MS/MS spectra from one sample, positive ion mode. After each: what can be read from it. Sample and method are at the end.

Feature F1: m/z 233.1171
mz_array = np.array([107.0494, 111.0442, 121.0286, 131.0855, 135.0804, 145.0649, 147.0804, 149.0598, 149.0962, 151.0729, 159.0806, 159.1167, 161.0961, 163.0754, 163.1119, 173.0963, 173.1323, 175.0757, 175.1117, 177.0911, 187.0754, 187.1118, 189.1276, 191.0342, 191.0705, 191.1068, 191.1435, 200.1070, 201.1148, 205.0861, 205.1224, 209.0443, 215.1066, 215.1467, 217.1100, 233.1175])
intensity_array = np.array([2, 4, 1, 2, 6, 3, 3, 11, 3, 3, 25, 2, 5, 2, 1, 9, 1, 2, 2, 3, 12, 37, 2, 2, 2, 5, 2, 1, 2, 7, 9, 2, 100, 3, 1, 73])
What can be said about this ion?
C14H17O3+; most likely C14H16O3 as [M+H]+. No structure assigned. (p = 0.84). Retention time: 417 s.
Annotated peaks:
233.1175 C14H17O3+ precursor
215.1066 C14H15O2+
205.1224 C13H17O2+
205.0861 C12H13O3+
191.1068 C12H15O2+
187.1118 C13H15O+
187.0754 C12H11O2+
173.0963 C12H13O+
161.0961 C11H13O+
159.0806 C11H11O+
149.0598 C9H9O2+
135.0804 C9H11O+
Structure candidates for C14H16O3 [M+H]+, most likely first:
3-cyclopropyl-3-(4-ethoxyphenyl)prop-2-enoic acid, CCOc1ccc(C(=CC(=O)O)C2CC2)cc1, p=0.07
3-(4-ethoxyphenyl)-1-(2-methyloxiran-2-yl)prop-2-en-1-one, CCOc1ccc(C=CC(=O)C2(C)CO2)cc1, p=0.04
other, p=0.89

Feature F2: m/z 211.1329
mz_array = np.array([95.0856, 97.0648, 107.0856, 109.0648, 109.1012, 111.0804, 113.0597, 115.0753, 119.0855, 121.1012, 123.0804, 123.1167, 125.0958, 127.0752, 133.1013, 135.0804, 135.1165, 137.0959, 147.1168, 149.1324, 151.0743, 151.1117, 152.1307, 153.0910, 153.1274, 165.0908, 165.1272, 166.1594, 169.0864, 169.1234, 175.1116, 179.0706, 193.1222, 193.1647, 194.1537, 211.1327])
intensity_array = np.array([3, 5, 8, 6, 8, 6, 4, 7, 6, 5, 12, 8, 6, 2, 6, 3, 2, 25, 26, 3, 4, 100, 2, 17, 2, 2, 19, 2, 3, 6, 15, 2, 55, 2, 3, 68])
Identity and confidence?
C12H19O3+; most likely C12H18O3 as [M+H]+. No structure assigned. (p = 0.84). Retention time: 323 s.
Annotated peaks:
211.1327 C12H19O3+ precursor
193.1222 C12H17O2+
175.1116 C12H15O+
165.1272 C11H17O+
153.0910 C9H13O2+
151.1117 C10H15O+
147.1168 C11H15+
137.0959 C9H13O+
133.1013 C10H13+
125.0958 C8H13O+
123.1167 C9H15+
123.0804 C8H11O+
121.1012 C9H13+
119.0855 C9H11+
115.0753 C6H11O2+
113.0597 C6H9O2+
111.0804 C7H11O+
109.1012 C8H13+
109.0648 C7H9O+
107.0856 C8H11+
97.0648 C6H9O+

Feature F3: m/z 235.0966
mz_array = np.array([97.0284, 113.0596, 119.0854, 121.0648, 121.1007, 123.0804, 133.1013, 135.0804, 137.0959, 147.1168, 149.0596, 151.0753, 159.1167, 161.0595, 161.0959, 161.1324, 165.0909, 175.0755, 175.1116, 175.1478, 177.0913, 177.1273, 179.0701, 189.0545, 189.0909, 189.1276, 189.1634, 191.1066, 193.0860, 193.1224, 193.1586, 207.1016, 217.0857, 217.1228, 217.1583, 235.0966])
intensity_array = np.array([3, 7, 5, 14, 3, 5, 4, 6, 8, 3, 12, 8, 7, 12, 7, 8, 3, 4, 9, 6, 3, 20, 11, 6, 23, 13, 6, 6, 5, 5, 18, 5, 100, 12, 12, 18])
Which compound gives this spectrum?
C13H15O4+; most likely C13H14O4 as [M+H]+. No structure assigned. (p = 0.95). Retention time: 351 s.
Annotated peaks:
235.0966 C13H15O4+ precursor
217.0857 C13H13O3+
207.1016 C12H15O3+
193.0860 C11H13O3+
191.1066 C12H15O2+
189.0909 C12H13O2+
189.0545 C11H9O3+
179.0701 C10H11O3+
161.0959 C11H13O+
161.0595 C10H9O2+
151.0753 C9H11O2+
149.0596 C9H9O2+
137.0959 C9H13O+
135.0804 C9H11O+
123.0804 C8H11O+
121.0648 C8H9O+
119.0854 C9H11+
113.0596 C6H9O2+

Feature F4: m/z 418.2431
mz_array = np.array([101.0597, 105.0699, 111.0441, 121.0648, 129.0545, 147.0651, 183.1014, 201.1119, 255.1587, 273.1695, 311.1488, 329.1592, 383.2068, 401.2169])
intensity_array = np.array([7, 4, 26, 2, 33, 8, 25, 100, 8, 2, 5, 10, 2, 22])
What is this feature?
Formula C20H32O8, ion [M+NH4]+. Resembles (AA-BD)2 cylic (O1CCCCOC(=O)CCCCC(=O)OCCCCOC(=O)CCCCC1=O) but not peak for peak; possibly an isomer. Retention time: 447 s.
Annotated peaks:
401.2169 C20H33O8+
255.1587 C14H23O4+
201.1119 C10H17O4+
183.1014 C10H15O3+
147.0651 C6H11O4+
129.0545 C6H9O3+
111.0441 C6H7O2+
101.0597 C5H9O2+

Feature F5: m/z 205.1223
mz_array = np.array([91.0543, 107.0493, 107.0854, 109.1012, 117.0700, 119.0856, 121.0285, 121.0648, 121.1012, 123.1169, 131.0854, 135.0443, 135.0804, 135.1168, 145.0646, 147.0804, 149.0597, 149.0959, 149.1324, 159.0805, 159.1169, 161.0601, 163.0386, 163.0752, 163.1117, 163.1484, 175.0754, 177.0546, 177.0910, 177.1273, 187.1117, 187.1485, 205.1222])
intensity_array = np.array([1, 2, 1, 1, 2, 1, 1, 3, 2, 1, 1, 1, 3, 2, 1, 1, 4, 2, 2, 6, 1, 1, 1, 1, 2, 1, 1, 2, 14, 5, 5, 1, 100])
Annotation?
Composition C13H17O2+; not identified further. (p = 0.99). Retention time: 540 s.
Annotated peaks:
205.1222 C13H17O2+ precursor
187.1117 C13H15O+
177.1273 C12H17O+
177.0910 C11H13O2+
175.0754 C11H11O2+
163.1117 C11H15O+
159.1169 C12H15+
159.0805 C11H11O+
149.1324 C11H17+
149.0959 C10H13O+
149.0597 C9H9O2+
147.0804 C10H11O+
145.0646 C10H9O+
135.1168 C10H15+
135.0804 C9H11O+
135.0443 C8H7O2+
131.0854 C10H11+
123.1169 C9H15+
121.1012 C9H13+
121.0648 C8H9O+
117.0700 C9H9+
109.1012 C8H13+
107.0854 C8H11+
107.0493 C7H7O+
91.0543 C7H7+

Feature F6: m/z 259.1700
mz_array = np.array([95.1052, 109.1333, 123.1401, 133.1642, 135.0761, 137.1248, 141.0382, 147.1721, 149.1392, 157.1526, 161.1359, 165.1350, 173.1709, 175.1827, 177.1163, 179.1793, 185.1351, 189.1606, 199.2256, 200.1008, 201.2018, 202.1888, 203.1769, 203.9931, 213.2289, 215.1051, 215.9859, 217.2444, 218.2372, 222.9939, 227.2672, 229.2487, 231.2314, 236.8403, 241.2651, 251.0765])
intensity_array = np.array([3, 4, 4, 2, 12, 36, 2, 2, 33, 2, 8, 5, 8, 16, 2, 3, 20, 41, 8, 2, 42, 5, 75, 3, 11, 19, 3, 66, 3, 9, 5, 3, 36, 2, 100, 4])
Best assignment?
No confident match or formula. Retention time: 580 s.

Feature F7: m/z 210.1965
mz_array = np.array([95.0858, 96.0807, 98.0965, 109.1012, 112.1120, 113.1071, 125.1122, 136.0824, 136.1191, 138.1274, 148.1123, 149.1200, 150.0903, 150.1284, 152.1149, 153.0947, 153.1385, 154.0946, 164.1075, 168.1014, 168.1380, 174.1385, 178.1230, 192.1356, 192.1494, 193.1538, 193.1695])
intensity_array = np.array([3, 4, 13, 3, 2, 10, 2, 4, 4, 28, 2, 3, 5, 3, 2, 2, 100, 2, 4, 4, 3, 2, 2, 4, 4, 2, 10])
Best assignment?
C12H24N3+; most likely C12H23N3 as [M+H]+. No structure assigned. (p = 0.83). Retention time: 460 s.
Annotated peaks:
193.1695 C12H21N2+
153.1385 C9H17N2+
138.1274 C9H16N+
113.1071 C6H13N2+
98.0965 C6H12N+
96.0807 C6H10N+

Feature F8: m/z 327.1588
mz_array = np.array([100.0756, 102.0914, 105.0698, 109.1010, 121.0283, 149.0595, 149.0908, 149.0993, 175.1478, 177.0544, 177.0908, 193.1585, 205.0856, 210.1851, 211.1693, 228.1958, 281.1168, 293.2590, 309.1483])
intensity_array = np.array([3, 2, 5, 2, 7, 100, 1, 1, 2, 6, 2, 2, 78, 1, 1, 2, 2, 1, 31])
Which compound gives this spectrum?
Composition C20H23O4+; not identified further. Class: Organooxygen compounds. (p = 1.00). Retention time: 595 s.
Annotated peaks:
309.1483 C20H21O3+
205.0856 C12H13O3+
177.0544 C10H9O3+
149.0595 C9H9O2+
121.0283 C7H5O2+
105.0698 C8H9+

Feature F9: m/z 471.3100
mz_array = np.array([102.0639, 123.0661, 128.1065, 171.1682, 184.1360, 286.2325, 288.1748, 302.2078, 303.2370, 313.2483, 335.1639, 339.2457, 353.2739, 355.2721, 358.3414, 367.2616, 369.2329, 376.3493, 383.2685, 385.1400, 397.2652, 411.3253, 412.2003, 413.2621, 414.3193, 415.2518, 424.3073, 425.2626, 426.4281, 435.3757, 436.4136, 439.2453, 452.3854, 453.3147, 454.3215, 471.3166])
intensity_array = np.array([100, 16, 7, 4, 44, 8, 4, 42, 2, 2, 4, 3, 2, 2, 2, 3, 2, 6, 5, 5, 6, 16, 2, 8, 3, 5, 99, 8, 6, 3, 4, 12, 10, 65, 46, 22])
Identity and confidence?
Unassigned. Retention time: 512 s.

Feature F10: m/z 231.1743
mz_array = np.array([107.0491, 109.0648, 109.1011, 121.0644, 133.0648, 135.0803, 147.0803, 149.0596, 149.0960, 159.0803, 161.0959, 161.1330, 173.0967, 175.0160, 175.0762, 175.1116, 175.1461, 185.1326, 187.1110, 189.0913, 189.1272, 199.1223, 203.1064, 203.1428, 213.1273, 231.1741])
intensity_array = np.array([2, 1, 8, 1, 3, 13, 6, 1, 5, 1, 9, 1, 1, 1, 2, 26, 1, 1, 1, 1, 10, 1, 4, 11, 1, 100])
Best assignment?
Composition C16H23O+; not identified further. (p = 0.99). Retention time: 595 s.
Annotated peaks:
231.1741 C16H23O+ precursor
203.1428 C14H19O+
189.1272 C13H17O+
175.1116 C12H15O+
161.0959 C11H13O+
149.0960 C10H13O+
147.0803 C10H11O+
135.0803 C9H11O+
133.0648 C9H9O+
109.1011 C8H13+
109.0648 C7H9O+
107.0491 C7H7O+

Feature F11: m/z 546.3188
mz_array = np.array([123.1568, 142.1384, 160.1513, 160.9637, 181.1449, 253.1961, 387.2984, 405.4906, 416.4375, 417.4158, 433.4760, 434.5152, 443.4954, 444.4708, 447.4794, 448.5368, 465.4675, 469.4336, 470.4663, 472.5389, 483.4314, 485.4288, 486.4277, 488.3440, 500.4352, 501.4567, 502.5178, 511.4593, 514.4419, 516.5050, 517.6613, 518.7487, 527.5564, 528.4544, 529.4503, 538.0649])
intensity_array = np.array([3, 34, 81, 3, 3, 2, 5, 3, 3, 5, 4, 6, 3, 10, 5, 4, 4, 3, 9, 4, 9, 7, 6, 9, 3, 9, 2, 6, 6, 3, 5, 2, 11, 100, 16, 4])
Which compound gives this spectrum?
No annotation. Retention time: 614 s.

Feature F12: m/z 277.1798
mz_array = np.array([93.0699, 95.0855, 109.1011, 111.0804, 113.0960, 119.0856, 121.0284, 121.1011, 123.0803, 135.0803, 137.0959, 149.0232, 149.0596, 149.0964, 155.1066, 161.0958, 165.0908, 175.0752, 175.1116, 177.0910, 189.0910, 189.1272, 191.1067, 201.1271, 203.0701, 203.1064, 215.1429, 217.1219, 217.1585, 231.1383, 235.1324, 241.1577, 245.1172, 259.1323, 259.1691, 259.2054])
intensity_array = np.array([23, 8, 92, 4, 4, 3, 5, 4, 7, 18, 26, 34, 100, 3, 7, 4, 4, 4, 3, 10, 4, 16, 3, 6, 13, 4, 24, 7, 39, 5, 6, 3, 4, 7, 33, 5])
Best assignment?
Composition C17H25O3+; not identified further. (p = 1.00). Retention time: 544 s.
Annotated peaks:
259.1691 C17H23O2+
235.1324 C14H19O3+
231.1383 C15H19O2+
217.1585 C15H21O+
217.1219 C14H17O2+
215.1429 C15H19O+
203.1064 C13H15O2+
201.1271 C14H17O+
189.1272 C13H17O+
177.0910 C11H13O2+
165.0908 C10H13O2+
161.0958 C11H13O+
155.1066 C9H15O2+
149.0596 C9H9O2+
149.0232 C8H5O3+
137.0959 C9H13O+
135.0803 C9H11O+
123.0803 C8H11O+
121.0284 C7H5O2+
111.0804 C7H11O+
109.1011 C8H13+
95.0855 C7H11+
93.0699 C7H9+

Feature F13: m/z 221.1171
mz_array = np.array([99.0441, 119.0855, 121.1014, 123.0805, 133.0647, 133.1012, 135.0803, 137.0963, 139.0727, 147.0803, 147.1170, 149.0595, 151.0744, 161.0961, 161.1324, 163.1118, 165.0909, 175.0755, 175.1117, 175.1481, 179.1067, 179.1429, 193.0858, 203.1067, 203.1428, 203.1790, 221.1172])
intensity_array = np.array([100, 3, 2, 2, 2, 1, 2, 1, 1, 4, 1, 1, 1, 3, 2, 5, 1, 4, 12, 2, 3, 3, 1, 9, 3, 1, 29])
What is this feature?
Composition C13H17O3+; not identified further. (p = 1.00). Retention time: 376 s.
Annotated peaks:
221.1172 C13H17O3+ precursor
203.1067 C13H15O2+
175.1117 C12H15O+
163.1118 C11H15O+
147.0803 C10H11O+
99.0441 C5H7O2+

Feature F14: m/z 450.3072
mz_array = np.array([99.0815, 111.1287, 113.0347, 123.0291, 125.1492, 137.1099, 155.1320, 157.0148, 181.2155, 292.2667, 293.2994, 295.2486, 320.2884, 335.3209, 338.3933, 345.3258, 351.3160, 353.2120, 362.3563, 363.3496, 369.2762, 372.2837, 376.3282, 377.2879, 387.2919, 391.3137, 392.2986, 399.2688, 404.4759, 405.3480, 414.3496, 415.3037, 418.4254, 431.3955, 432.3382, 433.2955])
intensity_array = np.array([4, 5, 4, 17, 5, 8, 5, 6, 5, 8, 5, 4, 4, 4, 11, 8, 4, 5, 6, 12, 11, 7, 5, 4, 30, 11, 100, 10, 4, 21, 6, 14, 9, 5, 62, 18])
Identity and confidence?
No confident match or formula. Retention time: 380 s.

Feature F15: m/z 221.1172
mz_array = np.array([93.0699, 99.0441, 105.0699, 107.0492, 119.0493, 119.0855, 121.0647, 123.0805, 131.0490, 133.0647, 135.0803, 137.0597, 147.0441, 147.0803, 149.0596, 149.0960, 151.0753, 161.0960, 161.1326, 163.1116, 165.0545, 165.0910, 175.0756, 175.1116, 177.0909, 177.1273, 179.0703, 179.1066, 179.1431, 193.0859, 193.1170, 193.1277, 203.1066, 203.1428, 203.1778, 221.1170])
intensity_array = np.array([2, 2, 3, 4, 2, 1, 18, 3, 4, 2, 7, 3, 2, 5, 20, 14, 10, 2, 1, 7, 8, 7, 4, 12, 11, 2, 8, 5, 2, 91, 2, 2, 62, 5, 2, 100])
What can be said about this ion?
Composition C13H17O3+; not identified further. (p = 1.00). Retention time: 439 s.
Annotated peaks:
221.1170 C13H17O3+ precursor
203.1066 C13H15O2+
193.0859 C11H13O3+
179.1066 C11H15O2+
179.0703 C10H11O3+
177.0909 C11H13O2+
175.1116 C12H15O+
175.0756 C11H11O2+
165.0910 C10H13O2+
165.0545 C9H9O3+
163.1116 C11H15O+
151.0753 C9H11O2+
149.0960 C10H13O+
149.0596 C9H9O2+
147.0803 C10H11O+
135.0803 C9H11O+
131.0490 C9H7O+
121.0647 C8H9O+
107.0492 C7H7O+

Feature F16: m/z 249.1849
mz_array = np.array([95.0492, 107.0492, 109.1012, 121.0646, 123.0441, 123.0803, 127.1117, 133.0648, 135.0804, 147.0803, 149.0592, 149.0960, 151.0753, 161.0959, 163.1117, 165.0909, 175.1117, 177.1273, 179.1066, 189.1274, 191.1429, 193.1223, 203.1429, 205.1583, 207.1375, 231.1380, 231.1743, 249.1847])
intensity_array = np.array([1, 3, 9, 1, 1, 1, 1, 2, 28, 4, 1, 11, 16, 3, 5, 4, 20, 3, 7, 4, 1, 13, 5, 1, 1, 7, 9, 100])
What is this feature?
Composition C16H25O2+; not identified further. (p = 1.00). Retention time: 594 s.
Annotated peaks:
249.1847 C16H25O2+ precursor
231.1743 C16H23O+
203.1429 C14H19O+
193.1223 C12H17O2+
191.1429 C13H19O+
189.1274 C13H17O+
179.1066 C11H15O2+
177.1273 C12H17O+
175.1117 C12H15O+
165.0909 C10H13O2+
163.1117 C11H15O+
161.0959 C11H13O+
151.0753 C9H11O2+
149.0960 C10H13O+
147.0803 C10H11O+
135.0804 C9H11O+
133.0648 C9H9O+
123.0803 C8H11O+
109.1012 C8H13+
107.0492 C7H7O+

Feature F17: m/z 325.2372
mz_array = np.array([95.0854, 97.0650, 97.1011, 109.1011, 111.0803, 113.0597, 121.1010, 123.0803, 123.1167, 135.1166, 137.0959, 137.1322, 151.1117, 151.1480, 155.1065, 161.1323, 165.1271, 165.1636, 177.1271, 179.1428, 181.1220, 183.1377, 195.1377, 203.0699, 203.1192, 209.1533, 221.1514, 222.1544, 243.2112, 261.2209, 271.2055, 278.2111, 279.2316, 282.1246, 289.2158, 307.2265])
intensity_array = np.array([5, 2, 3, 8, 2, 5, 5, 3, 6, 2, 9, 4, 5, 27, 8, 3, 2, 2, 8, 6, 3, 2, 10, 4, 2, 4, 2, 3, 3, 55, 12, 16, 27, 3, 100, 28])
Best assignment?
C19H33O4+; most likely C19H32O4 as [M+H]+. No structure assigned. (p = 0.92). Retention time: 542 s.
Annotated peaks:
307.2265 C19H31O3+
289.2158 C19H29O2+
279.2316 C18H31O2+
271.2055 C19H27O+
261.2209 C18H29O+
209.1533 C13H21O2+
195.1377 C12H19O2+
179.1428 C12H19O+
177.1271 C12H17O+
155.1065 C9H15O2+
151.1480 C11H19+
151.1117 C10H15O+
137.0959 C9H13O+
123.1167 C9H15+
121.1010 C9H13+
113.0597 C6H9O2+
109.1011 C8H13+
95.0854 C7H11+

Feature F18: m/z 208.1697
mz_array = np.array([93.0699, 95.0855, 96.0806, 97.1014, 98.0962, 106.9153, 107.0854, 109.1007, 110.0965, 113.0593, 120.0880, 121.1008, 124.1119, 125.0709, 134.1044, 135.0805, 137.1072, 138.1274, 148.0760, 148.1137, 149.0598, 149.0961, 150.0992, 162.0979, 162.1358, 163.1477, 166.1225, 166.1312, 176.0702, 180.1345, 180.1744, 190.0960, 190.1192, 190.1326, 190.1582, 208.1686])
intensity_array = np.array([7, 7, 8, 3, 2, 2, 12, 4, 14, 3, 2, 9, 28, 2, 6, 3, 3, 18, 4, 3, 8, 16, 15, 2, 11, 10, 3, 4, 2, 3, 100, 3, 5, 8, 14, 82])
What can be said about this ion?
Composition C13H22NO+; not identified further. (p = 0.93). Retention time: 331 s.
Annotated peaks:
208.1686 C13H22NO+ precursor
190.1582 C13H20N+
180.1744 C12H22N+
163.1477 C12H19+
149.0961 C10H13O+
138.1274 C9H16N+
124.1119 C8H14N+
121.1008 C9H13+
110.0965 C7H12N+
107.0854 C8H11+
96.0806 C6H10N+
95.0855 C7H11+
93.0699 C7H9+

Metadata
Source: Homo sapiens
Acquired on: LTQ Orbitrap Velos
Run details: material: primary human airway epithelial cells; time: 36 h; treatment: mock infection; method: lipidomics LC-MS/MS positive mode, HSS T3 column, LTQ Orbitrap Velos
Dataset: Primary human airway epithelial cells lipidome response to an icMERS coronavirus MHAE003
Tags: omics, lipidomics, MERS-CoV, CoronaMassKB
